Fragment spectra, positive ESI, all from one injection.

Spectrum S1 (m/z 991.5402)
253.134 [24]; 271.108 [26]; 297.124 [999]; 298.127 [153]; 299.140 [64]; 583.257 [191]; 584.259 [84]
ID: Not annotated. Observed at 258 s.

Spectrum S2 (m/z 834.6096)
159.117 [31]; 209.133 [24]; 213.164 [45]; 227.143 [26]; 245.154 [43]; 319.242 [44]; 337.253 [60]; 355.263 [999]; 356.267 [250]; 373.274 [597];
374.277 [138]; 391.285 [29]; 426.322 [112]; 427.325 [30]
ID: The ion is C48H84NO10+. Observed at 258 s.
Assigned peaks: 213.164 C16H21+; 245.154 C16H21O2+; 319.242 C24H31+; 337.253 C24H33O+; 355.263 C24H35O2+; 373.274 C24H37O3+; 426.322 C24H44NO5+

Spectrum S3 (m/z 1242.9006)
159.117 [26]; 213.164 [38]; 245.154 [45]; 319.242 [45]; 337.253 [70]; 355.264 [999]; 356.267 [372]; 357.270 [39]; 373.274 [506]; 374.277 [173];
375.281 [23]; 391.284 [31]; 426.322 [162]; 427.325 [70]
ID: No annotation. Observed at 258 s.

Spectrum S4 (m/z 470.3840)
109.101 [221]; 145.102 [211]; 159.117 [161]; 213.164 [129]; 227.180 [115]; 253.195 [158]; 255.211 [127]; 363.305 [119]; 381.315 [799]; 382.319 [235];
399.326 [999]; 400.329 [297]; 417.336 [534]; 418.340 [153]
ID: Ion C27H52NO5+, likely [M+NH4]+ of C27H48O5; structure open. Observed at 261 s.
Assigned peaks: 109.101 C8H13+; 145.102 C11H13+; 159.117 C12H15+; 213.164 C16H21+; 227.180 C17H23+; 253.195 C19H25+; 255.211 C19H27+; 381.315 C27H41O+ loss of H11NO4; 399.326 C27H43O2+ loss of H9NO3; 417.336 C27H45O3+ loss of 2 H2O + NH3
Candidates for C27H48O5 [M+NH4]+, with the chance of each: 0.14 5beta-Bufol, CC(CCCC(C)(O)CO)C1CCC2C3C(O)CC4CC(O)CCC4(C)C3CC(O)C12C; 0.08 5b-Cholestane-3a,7a,12a,24,25-pentol, CC(CCC(O)C(C)(C)O)C1CCC2C3C(O)CC4CC(O)CCC4(C)C3CC(O)C12C; 0.05 5b-Cholestane-3a,7a,12a,23R,25-pentol, CC(CC(O)CC(C)(C)O)C1CCC2C3C(O)CC4CC(O)CCC4(C)C3CC(O)C12C; 0.04 5beta-cholestane-3alpha,7alpha,12alpha,24,26-pentol, CC(CO)C(O)CCC(C)C1CCC2C3C(O)CC4CC(O)CCC4(C)C3CC(O)C12C; 0.69 none of these

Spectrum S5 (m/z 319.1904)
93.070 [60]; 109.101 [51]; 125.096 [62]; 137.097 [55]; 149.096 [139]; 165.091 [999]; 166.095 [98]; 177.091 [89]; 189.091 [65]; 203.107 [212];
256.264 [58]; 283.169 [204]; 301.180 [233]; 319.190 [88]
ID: The ion is C19H27O4+. Observed at 261 s.
Assigned peaks: 93.070 C7H9+; 109.101 C8H13+; 125.096 C8H13O+; 137.097 C9H13O+; 149.096 C10H13O+; 165.091 C10H13O2+; 177.091 C11H13O2+; 189.091 C12H13O2+; 203.107 C13H15O2+; 283.169 C19H23O2+ loss of 2 H2O; 301.180 C19H25O3+ loss of H2O; 319.190 C19H27O4+ (precursor)

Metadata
Organism: Homo sapiens
MS platform: Q Exactive
Preparation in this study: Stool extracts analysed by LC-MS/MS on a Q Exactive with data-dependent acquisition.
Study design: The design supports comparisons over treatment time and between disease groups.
This injection: clinical group: inflammatory bowel disease; material: feces; time: week 2
Project: Untargeted Metabolomics Samples UCSD
